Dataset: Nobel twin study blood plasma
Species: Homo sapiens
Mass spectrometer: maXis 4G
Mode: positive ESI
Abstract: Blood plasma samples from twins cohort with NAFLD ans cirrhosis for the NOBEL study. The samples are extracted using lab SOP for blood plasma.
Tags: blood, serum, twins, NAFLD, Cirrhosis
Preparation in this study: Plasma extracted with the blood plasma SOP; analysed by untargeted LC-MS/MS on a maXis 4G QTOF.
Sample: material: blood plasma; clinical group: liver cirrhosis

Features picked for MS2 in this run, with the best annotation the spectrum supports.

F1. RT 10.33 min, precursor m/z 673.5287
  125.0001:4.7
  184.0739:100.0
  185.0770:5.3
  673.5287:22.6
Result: Ion C37H74N2O6P+, likely [M+H]+ of C37H73N2O6P; structure open. Class: Sphingolipids.
Peak formulas, by exact mass: 125.0001 C2H6O4P+; 184.0739 C5H15NO4P+; 673.5287 C37H74N2O6P+ precursor

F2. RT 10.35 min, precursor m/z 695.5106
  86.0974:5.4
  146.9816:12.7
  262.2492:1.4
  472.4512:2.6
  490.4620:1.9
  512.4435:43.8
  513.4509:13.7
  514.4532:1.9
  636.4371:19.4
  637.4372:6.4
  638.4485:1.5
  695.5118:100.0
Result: Ion C37H73N2NaO6P+, likely [M+Na]+ of C37H73N2O6P; structure open. Class: Sphingolipids.
Peak formulas, by exact mass: 86.0974 C5H12N+; 146.9816 C2H5NaO4P+; 512.4435 C32H59NNaO2+; 636.4371 C34H64NNaO6P+ (C3H9N lost); 695.5118 C37H73N2NaO6P+ precursor

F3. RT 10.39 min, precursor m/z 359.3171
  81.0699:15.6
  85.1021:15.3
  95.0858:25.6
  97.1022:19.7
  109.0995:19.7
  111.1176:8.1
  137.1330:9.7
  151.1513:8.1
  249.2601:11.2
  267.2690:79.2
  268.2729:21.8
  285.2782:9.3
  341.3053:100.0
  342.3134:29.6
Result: C21H42O4, [M+H]+: MG 18:0 or an isomer (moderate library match).
Peak formulas, by exact mass: 81.0699 C6H9+; 85.1021 C6H13+; 95.0858 C7H11+; 97.1022 C7H13+; 111.1176 C8H15+; 137.1330 C10H17+; 267.2690 C18H35O+ (C3H8O3 lost); 285.2782 C18H37O2+ (C3H6O2 lost); 341.3053 C21H41O3+ (H2O lost)

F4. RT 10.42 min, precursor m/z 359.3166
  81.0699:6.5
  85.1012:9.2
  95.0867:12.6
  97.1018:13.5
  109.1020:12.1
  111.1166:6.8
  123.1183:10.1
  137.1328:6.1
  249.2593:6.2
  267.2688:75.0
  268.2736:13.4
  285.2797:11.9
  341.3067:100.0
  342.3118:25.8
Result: Tentative: MG 18:0 (C21H42O4, [M+H]+).
Peak formulas, by exact mass: 81.0699 C6H9+; 85.1012 C6H13+; 95.0867 C7H11+; 97.1018 C7H13+; 109.1020 C8H13+; 111.1166 C8H15+; 137.1328 C10H17+; 249.2593 C18H33+; 267.2688 C18H35O+ (C3H8O3 lost); 285.2797 C18H37O2+ (C3H6O2 lost); 341.3067 C21H41O3+ (H2O lost)

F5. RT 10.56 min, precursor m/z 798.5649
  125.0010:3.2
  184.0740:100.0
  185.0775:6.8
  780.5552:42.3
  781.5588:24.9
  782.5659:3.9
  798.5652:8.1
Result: Lipid PC 36:4;O (C44H80NO9P, [M+H]+); chains and positions are not fixed.
Peak formulas, by exact mass: 184.0740 C5H15NO4P+; 780.5552 C44H79NO8P+ (H2O lost); 798.5652 C44H81NO9P+ precursor

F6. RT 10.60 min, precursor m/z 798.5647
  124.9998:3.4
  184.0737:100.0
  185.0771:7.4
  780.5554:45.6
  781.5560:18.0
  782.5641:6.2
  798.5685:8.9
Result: Lipid PC 36:4;O (C44H80NO9P, [M+H]+); chains and positions are not fixed.
Peak formulas, by exact mass: 184.0737 C5H15NO4P+; 780.5554 C44H79NO8P+ (H2O lost)

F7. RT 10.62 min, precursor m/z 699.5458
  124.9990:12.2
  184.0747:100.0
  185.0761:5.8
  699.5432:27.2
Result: Lipid: SM 34:3;O2 (C39H75N2O6P, [M+H]+). Sum composition; the individual chains are not resolved.
Peak formulas, by exact mass: 124.9990 C4HN2O3+; 184.0747 C5H15NO4P+; 699.5432 C39H76N2O6P+ precursor

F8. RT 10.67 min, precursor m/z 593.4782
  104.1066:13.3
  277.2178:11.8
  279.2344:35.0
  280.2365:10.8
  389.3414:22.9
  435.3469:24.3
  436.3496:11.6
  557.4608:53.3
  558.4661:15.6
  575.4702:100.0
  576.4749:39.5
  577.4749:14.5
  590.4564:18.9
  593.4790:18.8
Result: Ion formula C36H65O6+; adduct and structure open.
Peak formulas, by exact mass: 277.2178 C18H29O2+; 389.3414 C26H45O2+; 435.3469 C27H47O4+; 557.4608 C36H61O4+ (2 H2O lost); 575.4702 C36H63O5+ (H2O lost); 593.4790 C36H65O6+ precursor

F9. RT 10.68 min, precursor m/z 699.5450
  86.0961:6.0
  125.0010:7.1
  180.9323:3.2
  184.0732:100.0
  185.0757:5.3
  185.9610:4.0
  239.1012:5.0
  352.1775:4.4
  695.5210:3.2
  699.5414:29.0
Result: [M+H]+ of SM 34:3;O2, C39H75N2O6P (rule-based lipid annotation). Only the total of carbons and double bonds is known.
Peak formulas, by exact mass: 86.0961 C5H12N+; 125.0010 C2H6O4P+; 184.0732 C5H15NO4P+; 699.5414 C39H76N2O6P+ precursor

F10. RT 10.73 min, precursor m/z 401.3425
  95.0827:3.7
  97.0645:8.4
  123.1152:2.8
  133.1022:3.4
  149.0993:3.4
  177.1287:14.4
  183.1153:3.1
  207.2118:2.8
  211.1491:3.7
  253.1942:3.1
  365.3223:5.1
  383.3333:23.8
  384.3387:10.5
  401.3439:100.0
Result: Ion formula C27H45O2+; adduct and structure open.
Peak formulas, by exact mass: 97.0645 C6H9O+; 133.1022 C10H13+; 177.1287 C12H17O+; 207.2118 C15H27+; 211.1491 C16H19+; 365.3223 C27H41+ (2 H2O lost); 383.3333 C27H43O+ (H2O lost); 401.3439 C27H45O2+ precursor
Possible structures for C27H44O2 [M+H]+ (probability): 7-alpha-hydroxy-4-cholesten-3-one, CC(C)CCCC(C)C1CCC2C3C(O)CC4=CC(=O)CCC4(C)C3CCC12C (26%); alfacalcidol, C=C1C(=CC=C2CCCC3(C)C2CCC3C(C)CCCC(C)C)CC(O)CC1O (15%); cholesta-5,7-dien-3beta,25-diol, CC(CCCC(C)(C)O)C1CCC2C3=CC=C4CC(O)CCC4(C)C3CCC21C (6%); 7alpha-Hydroxy-4-cholesten-3-one, CC(C)CCCC(C)C1CCC2C3C(O)C=C4CC(=O)CCC4(C)C3CCC12C (4%); not listed (49%)

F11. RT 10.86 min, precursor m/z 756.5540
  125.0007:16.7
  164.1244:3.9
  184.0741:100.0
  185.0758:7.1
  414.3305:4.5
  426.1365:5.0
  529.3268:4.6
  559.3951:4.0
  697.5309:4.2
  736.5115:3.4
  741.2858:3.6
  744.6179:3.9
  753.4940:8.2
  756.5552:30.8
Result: Fragments are those of a phosphatidylcholine. Mass fits PC 34:3, C42H78NO8P, as [M+H]+.
Peak formulas, by exact mass: 125.0007 C2H6O4P+; 184.0741 C5H15NO4P+; 756.5552 C42H79NO8P+ precursor

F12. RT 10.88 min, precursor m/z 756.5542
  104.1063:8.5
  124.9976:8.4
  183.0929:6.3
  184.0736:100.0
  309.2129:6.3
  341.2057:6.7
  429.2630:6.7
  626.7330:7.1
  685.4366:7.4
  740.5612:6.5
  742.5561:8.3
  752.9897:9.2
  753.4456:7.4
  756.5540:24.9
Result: [M+H]+ of PC 34:3, C42H78NO8P (rule-based lipid annotation).
Peak formulas, by exact mass: 104.1063 C5H14NO+; 184.0736 C5H15NO4P+; 429.2630 C19H42O8P+; 756.5540 C42H79NO8P+ precursor

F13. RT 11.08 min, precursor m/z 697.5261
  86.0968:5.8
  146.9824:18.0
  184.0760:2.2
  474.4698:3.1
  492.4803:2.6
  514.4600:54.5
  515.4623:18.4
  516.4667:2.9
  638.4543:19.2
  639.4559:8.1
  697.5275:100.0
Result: Lipid SM 32:1;O2 (C37H75N2O6P, [M+Na]+); chains and positions are not fixed.
Peak formulas, by exact mass: 86.0968 C5H12N+; 146.9824 C2H5NaO4P+; 184.0760 C12H10NO+; 474.4698 C32H60NO+; 492.4803 C32H62NO2+; 514.4600 C32H61NNaO2+; 638.4543 C34H66NNaO6P+ (C3H9N lost); 697.5275 C37H75N2NaO6P+ precursor

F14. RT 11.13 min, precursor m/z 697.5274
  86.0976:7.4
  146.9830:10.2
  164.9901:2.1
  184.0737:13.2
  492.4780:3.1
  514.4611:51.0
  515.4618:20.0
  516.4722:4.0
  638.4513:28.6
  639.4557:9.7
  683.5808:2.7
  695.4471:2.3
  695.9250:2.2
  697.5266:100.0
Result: Ion C37H75N2NaO6P+, likely [M+Na]+ of C37H75N2O6P; structure open.
Peak formulas, by exact mass: 86.0976 C5H12N+; 146.9830 C2H5NaO4P+; 638.4513 C34H66NNaO6P+ (C3H9N lost); 697.5266 C37H75N2NaO6P+ precursor

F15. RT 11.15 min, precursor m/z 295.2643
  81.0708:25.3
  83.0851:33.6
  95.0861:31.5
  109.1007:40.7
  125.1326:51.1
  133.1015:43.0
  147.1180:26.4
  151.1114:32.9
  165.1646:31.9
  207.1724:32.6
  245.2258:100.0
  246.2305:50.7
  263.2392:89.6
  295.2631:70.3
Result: Ion formula C19H35O2+; adduct and structure open.
Peak formulas, by exact mass: 81.0708 C6H9+; 83.0851 C6H11+; 95.0861 C7H11+; 109.1007 C8H13+; 125.1326 C9H17+; 133.1015 C10H13+; 147.1180 C11H15+; 151.1114 C10H15O+; 165.1646 C12H21+; 245.2258 C18H29+ (CH6O2 lost); 263.2392 C18H31O+ (CH4O lost); 295.2631 C19H35O2+ precursor

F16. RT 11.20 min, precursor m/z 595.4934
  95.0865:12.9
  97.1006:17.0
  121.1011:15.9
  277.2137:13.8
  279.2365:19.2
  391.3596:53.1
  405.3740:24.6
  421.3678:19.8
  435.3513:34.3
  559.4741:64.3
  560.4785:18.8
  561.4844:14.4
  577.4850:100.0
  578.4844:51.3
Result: Ion formula C36H67O6+; adduct and structure open.
Peak formulas, by exact mass: 95.0865 C7H11+; 97.1006 C7H13+; 121.1011 C9H13+; 391.3596 C26H47O2+; 405.3740 C27H49O2+; 421.3678 C27H49O3+; 559.4741 C36H63O4+ (2 H2O lost); 577.4850 C36H65O5+ (H2O lost)

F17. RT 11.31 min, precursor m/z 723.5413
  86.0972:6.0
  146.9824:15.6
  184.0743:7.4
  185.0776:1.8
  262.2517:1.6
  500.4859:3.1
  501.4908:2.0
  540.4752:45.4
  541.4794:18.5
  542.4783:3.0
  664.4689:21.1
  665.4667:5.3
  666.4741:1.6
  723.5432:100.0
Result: Ion C39H77N2NaO6P+, likely [M+Na]+ of C39H77N2O6P; structure open. Class: Sphingolipids.
Peak formulas, by exact mass: 86.0972 C5H12N+; 146.9824 C2H5NaO4P+; 500.4859 C34H62NO+; 540.4752 C34H63NNaO2+; 664.4689 C36H68NNaO6P+ (C3H9N lost); 665.4667 C35H67N2NaO6P+ (C4H10 lost); 723.5432 C39H77N2NaO6P+ precursor

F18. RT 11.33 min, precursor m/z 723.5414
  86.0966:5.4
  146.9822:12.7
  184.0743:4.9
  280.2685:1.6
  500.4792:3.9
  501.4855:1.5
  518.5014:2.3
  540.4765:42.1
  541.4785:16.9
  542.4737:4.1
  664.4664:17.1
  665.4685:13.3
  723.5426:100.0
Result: Ion C39H77N2NaO6P+, likely [M+Na]+ of C39H77N2O6P; structure open.
Peak formulas, by exact mass: 86.0966 C5H12N+; 146.9822 C2H5NaO4P+; 500.4792 C32H63NNaO+; 664.4664 C36H68NNaO6P+ (C3H9N lost); 665.4685 C35H67N2NaO6P+ (C4H10 lost)

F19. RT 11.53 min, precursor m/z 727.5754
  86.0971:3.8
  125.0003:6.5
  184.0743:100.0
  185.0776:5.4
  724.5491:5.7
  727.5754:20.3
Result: Level 3: SM 36:3;O2 | C41H79N2O6P | [M+H]+.
Peak formulas, by exact mass: 125.0003 C2H6O4P+; 184.0743 C5H15NO4P+; 727.5754 C41H80N2O6P+ precursor

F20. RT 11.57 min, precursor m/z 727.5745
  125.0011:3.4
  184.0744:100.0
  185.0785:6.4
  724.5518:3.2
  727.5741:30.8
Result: Level 3: SM 36:3;O2 | C41H79N2O6P | [M+H]+.
Peak formulas, by exact mass: 184.0744 C5H15NO4P+; 727.5741 C41H80N2O6P+ precursor

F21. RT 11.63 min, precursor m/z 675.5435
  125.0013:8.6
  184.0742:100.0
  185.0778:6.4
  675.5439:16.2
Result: sphingomyelin; SM 32:1;O2; C37H75N2O6P; [M+H]+.
Peak formulas, by exact mass: 184.0742 C5H15NO4P+; 675.5439 C37H76N2O6P+ precursor

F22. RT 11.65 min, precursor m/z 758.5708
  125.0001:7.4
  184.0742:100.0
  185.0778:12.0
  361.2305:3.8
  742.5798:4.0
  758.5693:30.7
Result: PC 34:2, C42H80NO8P, [M+H]+; phosphatidylcholine by its class-specific fragments.
Peak formulas, by exact mass: 125.0001 C2H6O4P+; 184.0742 C5H15NO4P+; 758.5693 C42H81NO8P+ precursor

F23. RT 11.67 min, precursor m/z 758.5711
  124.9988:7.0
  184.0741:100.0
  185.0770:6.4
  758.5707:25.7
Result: Level 3: PC 34:2 | C42H80NO8P | [M+H]+.
Peak formulas, by exact mass: 184.0741 C5H15NO4P+; 758.5707 C42H81NO8P+ precursor

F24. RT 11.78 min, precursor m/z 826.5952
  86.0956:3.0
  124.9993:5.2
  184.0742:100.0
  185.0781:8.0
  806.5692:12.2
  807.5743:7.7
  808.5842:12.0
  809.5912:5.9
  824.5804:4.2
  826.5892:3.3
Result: Lipid PC 38:4;O (C46H84NO9P, [M+H]+); chains and positions are not fixed.
Peak formulas, by exact mass: 124.9993 C2H6O4P+; 184.0742 C5H15NO4P+; 808.5842 C46H83NO8P+ (H2O lost); 826.5892 C46H85NO9P+ precursor

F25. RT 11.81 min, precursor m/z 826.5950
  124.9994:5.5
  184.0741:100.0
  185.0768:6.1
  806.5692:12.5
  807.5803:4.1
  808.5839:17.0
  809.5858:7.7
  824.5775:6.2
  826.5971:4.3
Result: Lipid PC 38:4;O (C46H84NO9P, [M+H]+); chains and positions are not fixed.
Peak formulas, by exact mass: 124.9994 C2H6O4P+; 184.0741 C5H15NO4P+; 808.5839 C46H83NO8P+ (H2O lost); 826.5971 C46H85NO9P+ precursor

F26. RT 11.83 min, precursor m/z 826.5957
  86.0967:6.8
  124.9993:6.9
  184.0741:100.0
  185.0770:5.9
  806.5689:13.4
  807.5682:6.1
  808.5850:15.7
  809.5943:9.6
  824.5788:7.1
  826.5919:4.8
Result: Lipid PC 38:4;O (C46H84NO9P, [M+H]+); chains and positions are not fixed.
Peak formulas, by exact mass: 86.0967 C5H12N+; 124.9993 C2H6O4P+; 184.0741 C5H15NO4P+; 808.5850 C46H83NO8P+ (H2O lost); 826.5919 C46H85NO9P+ precursor

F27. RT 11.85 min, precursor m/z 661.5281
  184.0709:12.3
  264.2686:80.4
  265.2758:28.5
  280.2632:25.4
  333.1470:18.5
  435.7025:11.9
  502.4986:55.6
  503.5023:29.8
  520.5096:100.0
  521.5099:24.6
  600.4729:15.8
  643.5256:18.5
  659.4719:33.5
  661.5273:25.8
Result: Ion formula C36H74N2O6P+; adduct and structure open. Class: Organic phosphoric acids and derivatives.
Peak formulas, by exact mass: 264.2686 C18H34N+; 280.2632 C18H34NO+; 502.4986 C34H64NO+; 520.5096 C34H66NO2+; 661.5273 C36H74N2O6P+ precursor

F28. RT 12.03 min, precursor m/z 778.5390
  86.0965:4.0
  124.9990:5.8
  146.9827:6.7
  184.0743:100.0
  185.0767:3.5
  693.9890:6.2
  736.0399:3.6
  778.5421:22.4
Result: Ion C44H77NO8P+, likely [M+H]+ of C44H76NO8P; structure open. Class: Glycerophospholipids.
Peak formulas, by exact mass: 184.0743 C5H15NO4P+; 778.5421 C44H77NO8P+ precursor

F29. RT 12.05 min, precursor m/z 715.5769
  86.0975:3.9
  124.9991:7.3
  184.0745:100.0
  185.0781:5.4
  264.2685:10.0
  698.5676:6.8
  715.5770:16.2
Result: SM 35:2;O2, C40H79N2O6P, [M+H]+; sphingomyelin by its class-specific fragments.
Peak formulas, by exact mass: 124.9991 C4HN2O3+; 184.0745 C5H15NO4P+; 264.2685 C18H34N+; 715.5770 C40H80N2O6P+ precursor

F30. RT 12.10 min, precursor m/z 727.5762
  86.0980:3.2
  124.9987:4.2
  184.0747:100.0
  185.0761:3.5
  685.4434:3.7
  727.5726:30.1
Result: sphingomyelin; SM 36:3;O2; C41H79N2O6P; [M+H]+.
Peak formulas, by exact mass: 124.9987 C4HN2O3+; 184.0747 C5H15NO4P+; 727.5726 C41H80N2O6P+ precursor

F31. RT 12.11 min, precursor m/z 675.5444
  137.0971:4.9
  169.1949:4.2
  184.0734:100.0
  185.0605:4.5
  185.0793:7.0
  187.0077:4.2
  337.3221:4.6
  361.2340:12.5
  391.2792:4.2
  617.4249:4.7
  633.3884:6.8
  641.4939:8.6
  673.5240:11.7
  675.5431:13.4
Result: Lipid: SM 32:1;O2 (C37H75N2O6P, [M+H]+).
Peak formulas, by exact mass: 137.0971 C9H13O+; 169.1949 C12H25+; 184.0734 C5H15NO4P+; 185.0605 C12H9O2+; 337.3221 C21H41N2O+; 675.5431 C37H76N2O6P+ precursor

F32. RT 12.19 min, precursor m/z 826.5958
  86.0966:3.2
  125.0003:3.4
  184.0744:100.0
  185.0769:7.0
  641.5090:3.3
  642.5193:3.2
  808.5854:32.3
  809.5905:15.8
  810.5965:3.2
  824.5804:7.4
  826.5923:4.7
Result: Lipid PC 38:4;O (C46H84NO9P, [M+H]+); chains and positions are not fixed.
Peak formulas, by exact mass: 184.0744 C5H15NO4P+; 808.5854 C46H83NO8P+ (H2O lost); 826.5923 C46H85NO9P+ precursor

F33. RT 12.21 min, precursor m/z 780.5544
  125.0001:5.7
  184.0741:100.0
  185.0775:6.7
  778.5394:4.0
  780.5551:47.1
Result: Level 3: PC 36:5 | C44H78NO8P | [M+H]+. Sum composition; the individual chains are not resolved.
Peak formulas, by exact mass: 125.0001 C2H6O4P+; 184.0741 C5H15NO4P+; 780.5551 C44H79NO8P+ precursor
